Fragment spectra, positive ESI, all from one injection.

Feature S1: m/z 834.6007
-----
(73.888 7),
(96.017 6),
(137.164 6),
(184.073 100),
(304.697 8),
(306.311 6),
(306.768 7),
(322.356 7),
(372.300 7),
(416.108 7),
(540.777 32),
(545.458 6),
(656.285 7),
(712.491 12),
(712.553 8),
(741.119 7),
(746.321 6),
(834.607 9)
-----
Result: Lipid: PC 40:6 (C48H84NO8P, [M+H]+). tR 1188 s.
Peak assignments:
  m/z 834.607 C48H85NO8P+ precursor
  m/z 712.491 C39H71NO8P+ (loss of C9H14)
  m/z 545.458 C35H61O4+

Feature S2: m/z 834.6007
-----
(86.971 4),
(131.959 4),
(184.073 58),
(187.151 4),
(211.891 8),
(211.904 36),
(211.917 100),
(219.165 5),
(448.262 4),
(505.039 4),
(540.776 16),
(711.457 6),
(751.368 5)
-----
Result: [M+H]+ of PC 40:6, C48H84NO8P (rule-based lipid annotation). Only the total of carbons and double bonds is known. tR 1191 s.
Peak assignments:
  m/z 448.262 C25H39NO4P+

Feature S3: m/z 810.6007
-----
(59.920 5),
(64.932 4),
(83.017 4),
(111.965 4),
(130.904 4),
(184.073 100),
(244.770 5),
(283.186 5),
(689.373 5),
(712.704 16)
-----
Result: Level 3: PC 38:4 | C46H84NO8P | [M+H]+. tR 1192 s.

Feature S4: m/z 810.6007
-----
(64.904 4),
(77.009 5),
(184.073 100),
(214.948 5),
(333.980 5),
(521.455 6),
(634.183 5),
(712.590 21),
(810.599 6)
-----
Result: PC 38:4, C46H84NO8P, [M+H]+; phosphatidylcholine by its class-specific fragments. tR 1198 s.
Peak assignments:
  m/z 810.599 C46H85NO8P+ precursor
  m/z 712.590 C45H78NO5+ (loss of CH7O3P)

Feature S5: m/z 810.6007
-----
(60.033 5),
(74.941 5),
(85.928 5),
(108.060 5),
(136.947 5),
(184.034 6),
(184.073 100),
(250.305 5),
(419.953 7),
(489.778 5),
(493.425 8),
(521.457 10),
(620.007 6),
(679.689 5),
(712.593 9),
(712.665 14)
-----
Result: Level 3: PC 38:4 | C46H84NO8P | [M+H]+. tR 1202 s.
Peak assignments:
  m/z 521.457 C33H61O4+
  m/z 493.425 C31H57O4+

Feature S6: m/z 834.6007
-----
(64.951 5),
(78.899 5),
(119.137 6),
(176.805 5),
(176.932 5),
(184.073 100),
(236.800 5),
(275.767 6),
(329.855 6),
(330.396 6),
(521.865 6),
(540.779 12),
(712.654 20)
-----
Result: Fragments are those of a phosphatidylcholine. Mass fits PC 40:6, C48H84NO8P, as [M+H]+. tR 1204 s.

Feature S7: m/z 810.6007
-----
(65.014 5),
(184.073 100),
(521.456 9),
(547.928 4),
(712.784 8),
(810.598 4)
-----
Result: phosphatidylcholine; PC 38:4; C46H84NO8P; [M+H]+. tR 1205 s.
Peak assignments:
  m/z 810.598 C46H85NO8P+ precursor
  m/z 521.456 C33H61O4+

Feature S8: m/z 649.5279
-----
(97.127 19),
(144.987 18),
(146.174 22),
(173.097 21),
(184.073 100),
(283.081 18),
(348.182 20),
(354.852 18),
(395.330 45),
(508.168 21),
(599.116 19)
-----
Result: Level 3: SM 30:0;O2 | C35H73N2O6P | [M+H]+. tR 1209 s.
Peak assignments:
  m/z 395.330 C21H48O4P+
  m/z 173.097 C12H13O+

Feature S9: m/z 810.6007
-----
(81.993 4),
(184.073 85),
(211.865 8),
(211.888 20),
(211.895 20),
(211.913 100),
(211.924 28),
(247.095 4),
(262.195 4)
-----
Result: [M+H]+ of PC 38:4, C46H84NO8P (rule-based lipid annotation). tR 1211 s.
Peak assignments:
  m/z 247.095 C7H20O7P+
  m/z 81.993 C3NO2+

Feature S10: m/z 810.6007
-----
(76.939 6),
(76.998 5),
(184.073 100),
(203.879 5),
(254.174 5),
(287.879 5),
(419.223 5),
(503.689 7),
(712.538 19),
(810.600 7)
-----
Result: Level 3: PC 38:4 | C46H84NO8P | [M+H]+. tR 1215 s.
Peak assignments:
  m/z 810.600 C46H85NO8P+ precursor
  m/z 419.223 C27H31O4+
  m/z 254.174 C14H24NO3+

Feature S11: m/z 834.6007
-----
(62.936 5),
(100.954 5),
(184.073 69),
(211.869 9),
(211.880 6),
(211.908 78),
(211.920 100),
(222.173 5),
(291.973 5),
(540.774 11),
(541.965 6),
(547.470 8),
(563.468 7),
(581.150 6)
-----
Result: [M+H]+ of PC 40:6, C48H84NO8P (rule-based lipid annotation). tR 1217 s.
Peak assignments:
  m/z 563.468 C35H63O5+

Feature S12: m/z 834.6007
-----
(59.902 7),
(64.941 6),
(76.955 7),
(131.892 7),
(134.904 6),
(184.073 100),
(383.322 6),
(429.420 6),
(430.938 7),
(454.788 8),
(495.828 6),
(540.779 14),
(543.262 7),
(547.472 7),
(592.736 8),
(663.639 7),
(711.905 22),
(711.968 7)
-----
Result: Lipid: PC 40:6 (C48H84NO8P, [M+H]+). tR 1220 s.
Peak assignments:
  m/z 547.472 C35H63O4+

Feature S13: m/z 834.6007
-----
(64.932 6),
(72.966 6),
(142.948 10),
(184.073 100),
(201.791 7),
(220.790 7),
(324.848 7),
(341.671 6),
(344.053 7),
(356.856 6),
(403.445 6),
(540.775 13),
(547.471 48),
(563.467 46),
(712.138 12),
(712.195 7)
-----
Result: Lipid: PC 40:6 (C48H84NO8P, [M+H]+). tR 1224 s.
Peak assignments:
  m/z 563.467 C35H63O5+
  m/z 547.471 C35H63O4+
  m/z 344.053 C13H15NO8P+

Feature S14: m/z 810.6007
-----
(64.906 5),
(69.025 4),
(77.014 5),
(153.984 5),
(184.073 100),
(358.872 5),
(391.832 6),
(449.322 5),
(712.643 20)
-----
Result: phosphatidylcholine; PC 38:4; C46H84NO8P; [M+H]+. tR 1228 s.

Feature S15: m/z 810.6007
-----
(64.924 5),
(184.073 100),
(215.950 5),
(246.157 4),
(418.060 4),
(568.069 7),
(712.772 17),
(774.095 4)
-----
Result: Level 3: PC 38:4 | C46H84NO8P | [M+H]+. tR 1231 s.

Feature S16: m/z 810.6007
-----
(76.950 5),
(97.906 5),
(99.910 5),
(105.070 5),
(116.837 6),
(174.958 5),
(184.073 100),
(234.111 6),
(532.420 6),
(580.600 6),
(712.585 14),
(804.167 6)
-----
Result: Level 3: PC 38:4 | C46H84NO8P | [M+H]+. tR 1235 s.
Peak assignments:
  m/z 105.070 C8H9+

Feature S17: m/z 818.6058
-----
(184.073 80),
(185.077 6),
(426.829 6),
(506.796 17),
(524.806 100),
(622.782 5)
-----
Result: [M+H]+ of PC O-40:7, C48H84NO7P (rule-based lipid annotation). tR 1237 s.

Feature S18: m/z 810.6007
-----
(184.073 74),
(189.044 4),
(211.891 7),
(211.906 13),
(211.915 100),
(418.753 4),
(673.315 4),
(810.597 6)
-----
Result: [M+H]+ of PC 38:4, C46H84NO8P (rule-based lipid annotation). Only the total of carbons and double bonds is known. tR 1238 s.

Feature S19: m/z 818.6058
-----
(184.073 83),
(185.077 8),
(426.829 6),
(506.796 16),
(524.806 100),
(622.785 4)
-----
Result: ether phosphatidylcholine; PC O-40:7; C48H84NO7P; [M+H]+. Sum composition; the individual chains are not resolved. tR 1241 s.

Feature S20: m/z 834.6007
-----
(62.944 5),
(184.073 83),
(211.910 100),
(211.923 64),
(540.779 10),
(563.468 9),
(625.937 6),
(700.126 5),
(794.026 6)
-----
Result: Lipid: PC 40:6 (C48H84NO8P, [M+H]+). tR 1243 s.
Peak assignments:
  m/z 563.468 C35H63O5+

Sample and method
Organism: Saccharomyces cerevisiae
MS platform: Q Exactive
Sample metadata: method: LC-MS PRM, Q Exactive HF, C18 reverse phase; material: yeast lipid extract spiked with target lipid standards
Study: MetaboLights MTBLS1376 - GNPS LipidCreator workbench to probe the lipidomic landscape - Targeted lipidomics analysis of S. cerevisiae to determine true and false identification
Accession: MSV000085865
